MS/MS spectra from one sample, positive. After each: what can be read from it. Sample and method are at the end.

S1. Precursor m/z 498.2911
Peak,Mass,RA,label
1,269.1748,100,C15H25O4+
2,81.0706,54,C6H9+
3,243.1594,36,C13H23O4+
4,177.1276,33,C12H17O+
5,67.0551,32,C5H7+
6,159.1171,23,C12H15+
7,93.0705,20,C7H9+
8,301.2012,16,C16H29O5+
9,133.1013,14,C10H13+
10,91.0548,13,C7H7+
11,79.0549,12,C6H7+
12,251.1644,11,C15H23O3+
13,71.0499,9,C4H7O+
14,107.0860,9,C8H11+
15,149.1327,9,C11H17+
16,95.0861,9,C7H11+
17,123.1171,9,C9H15+
18,187.1327,8,C10H19O3+
19,179.1430,7,C12H19O+
20,445.2454,7,C22H37O9+ loss of 2 H2O + NH3
21,55.0551,7,C4H7+
22,117.0703,6,C9H9+
23,85.0655,6,C5H9O+
24,57.0344,6,C3H5O+
25,83.0860,6,C6H11+
26,97.0653,6,C6H9O+
27,153.0545,6,C8H9O3+
28,373.1385,5,
Best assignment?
Ion C22H44NO11+, likely [M+NH4]+ of C22H40O11; structure open. (p = 0.96). CE 27.5.

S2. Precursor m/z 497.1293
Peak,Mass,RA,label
1,107.0496,100,C7H7O+
2,113.0237,83,C5H5O3+
3,195.0653,42,C10H11O4+
4,97.0290,25,C5H5O2+
5,85.0291,22,C4H5O2+
6,161.0599,22,C10H9O2+
7,133.0650,18,C9H9O+
8,127.0392,17,C6H7O3+
9,145.0495,16,C6H9O4+
10,205.0496,14,C11H9O4+
11,69.0343,12,C4H5O+
12,177.0551,11,C10H9O3+
13,70.0660,10,
14,109.0288,9,C6H5O2+
15,81.0341,9,C5H5O+
16,289.0524,7,
17,105.0703,6,C8H9+
18,453.2125,6,
19,249.1112,5,
Annotation?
Best formula C22H24O13 as [M+H]+; not identified further. CE 27.5.

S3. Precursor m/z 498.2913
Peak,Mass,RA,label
1,269.1750,100,C15H25O4+
2,81.0706,62,C6H9+
3,243.1592,37,C13H23O4+
4,67.0551,36,C5H7+
5,93.0706,21,C7H9+
6,177.1275,20,C12H17O+
7,159.1174,20,C12H15+
8,313.1642,17,
9,79.0550,16,C6H7+
10,133.1014,15,C10H13+
11,91.0549,15,C7H7+
12,179.1431,13,C12H19O+
13,107.0860,13,C8H11+
14,95.0862,12,C7H11+
15,71.0500,12,C4H7O+
16,81.0343,11,C5H5O+
17,55.0551,10,C4H7+
18,149.1327,10,C11H17+
19,123.1172,10,C9H15+
20,105.0705,10,C8H9+
21,197.1320,9,
22,97.0291,9,C5H5O2+
23,301.2011,9,C16H29O5+
24,97.0655,9,C6H9O+
25,187.1335,9,C10H19O3+
26,70.0660,8,
27,83.0864,8,C6H11+
28,85.0289,8,C4H5O2+
Best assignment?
Ion C22H44NO11+, likely [M+NH4]+ of C22H40O11; structure open. (p = 0.95). CE 27.5.

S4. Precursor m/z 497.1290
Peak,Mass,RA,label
1,107.0496,100,C7H7O+
2,113.0237,79,C5H5O3+
3,195.0654,41,C10H11O4+
4,97.0290,23,C5H5O2+
5,85.0291,21,C4H5O2+
6,161.0599,19,C10H9O2+
7,133.0650,17,C9H9O+
8,145.0496,15,C6H9O4+
9,127.0392,15,C6H7O3+
10,205.0498,13,C11H9O4+
11,177.0547,11,C10H9O3+
12,69.0343,11,C4H5O+
13,81.0343,9,C5H5O+
14,109.0289,8,C6H5O2+
15,105.0704,6,C8H9+
16,70.0660,5,
17,223.0598,5,C11H11O5+
18,289.0528,4,
Identity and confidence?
Ion C22H25O13+, likely [M+H]+ of C22H24O13; structure open. (p = 0.78). CE 27.5.

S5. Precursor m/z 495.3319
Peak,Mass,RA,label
1,459.3108,100,C28H43O5+ loss of 2 H2O
2,477.3218,76,C28H45O6+ loss of H2O
3,195.0654,43,C10H11O4+
4,495.3318,42,precursor
5,81.0706,30,C6H9+
6,237.1123,26,C13H17O4+
7,223.0966,25,C12H15O4+
8,95.0861,22,C7H11+
9,69.0707,21,C5H9+
10,181.0495,19,C9H9O4+
11,209.0812,19,C11H13O4+
12,189.0913,17,C12H13O2+
13,441.3008,16,C28H41O4+ loss of 3 H2O
14,55.0551,16,C4H7+
15,93.0705,16,C7H9+
16,67.0551,14,C5H7+
17,249.1124,13,C14H17O4+
18,107.0860,12,C8H11+
19,99.0083,12,C4H3O3+
20,109.1016,11,C8H13+
21,79.0549,10,C6H7+
22,251.1279,9,C14H19O4+
23,177.0549,7,C10H9O3+
24,121.1015,7,C9H13+
25,83.0864,7,C6H11+
26,135.1171,6,C10H15+
27,183.0653,6,C9H11O4+
28,153.0546,6,C8H9O3+
Best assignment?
Composition C28H47O7+; not identified further. (p = 0.98). CE 27.5.

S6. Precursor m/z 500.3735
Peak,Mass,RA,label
1,222.1491,100,C13H20NO2+
2,136.0759,71,C8H10NO+
3,482.3629,56,C31H48NO3+ loss of H2O
4,124.0761,36,C7H10NO+
5,140.0707,27,C7H10NO2+
6,71.0500,23,C4H7O+
7,55.0188,20,C3H3O+
8,97.0654,19,C6H9O+
9,204.1387,15,C13H18NO+
10,122.0606,14,C7H8NO+
11,98.0968,12,C6H12N+
12,70.0660,10,C4H8N+
13,79.0550,9,C6H7+
14,67.0552,9,C5H7+
15,69.0707,9,C5H9+
16,96.0816,8,C6H10N+
17,194.1540,7,C12H20NO+
18,81.0705,6,C6H9+
19,93.0704,6,C7H9+
20,176.1434,5,C12H18N+
21,91.0547,5,C7H7+
22,108.0812,5,C7H10N+
23,100.0761,5,C5H10NO+
Annotation?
Composition C31H50NO4+; not identified further. (p = 0.93). CE 27.5.

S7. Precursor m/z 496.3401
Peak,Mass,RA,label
1,104.1075,100,C5H14NO+
2,184.0736,95,C5H15NO4P+
3,86.0972,48,C5H12N+
4,496.3405,26,precursor
5,125.0001,25,C2H6O4P+
6,60.0817,17,C3H10N+
7,478.3280,7,
8,71.0738,7,
9,98.9848,4,H4O4P+
10,57.0708,4,C4H9+
What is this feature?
lysophosphatidylcholine; LPC 16:0; C24H50NO7P; [M+H]+. The spectrum gives chain length, not branching or attachment site. CE 27.5.

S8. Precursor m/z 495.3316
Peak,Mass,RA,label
1,477.3216,100,C28H45O6+ loss of H2O
2,459.3108,43,C28H43O5+ loss of 2 H2O
3,195.0654,30,C10H11O4+
4,81.0706,28,C6H9+
5,95.0861,21,C7H11+
6,495.3326,20,precursor
7,237.1123,19,C13H17O4+
8,223.0965,19,C12H15O4+
9,67.0551,15,C5H7+
10,107.0860,15,C8H11+
11,93.0705,15,C7H9+
12,181.0497,14,C9H9O4+
13,249.1124,14,C14H17O4+
14,189.0912,13,C12H13O2+
15,109.1016,13,C8H13+
16,69.0707,12,C5H9+
17,209.0808,12,C11H13O4+
18,441.3007,11,C28H41O4+ loss of 3 H2O
19,55.0551,10,C4H7+
20,79.0550,9,C6H7+
21,99.0082,8,C4H3O3+
22,85.0655,8,C5H9O+
23,429.3010,8,C27H41O4+ loss of CH6O3
24,121.1015,7,C9H13+
25,91.0548,7,C7H7+
26,177.0553,7,C10H9O3+
27,83.0862,6,C6H11+
28,123.1172,6,C9H15+
Identity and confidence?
Composition C28H47O7+; not identified further. (p = 0.98). CE 27.5.

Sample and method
Species named by the depositors: Pterocarpus macrocarpus
Mass spectrometer: Q Exactive
Data set: Reference metabolome of Pterocarpus macrocarpus, several tissues, redundant spectra removed
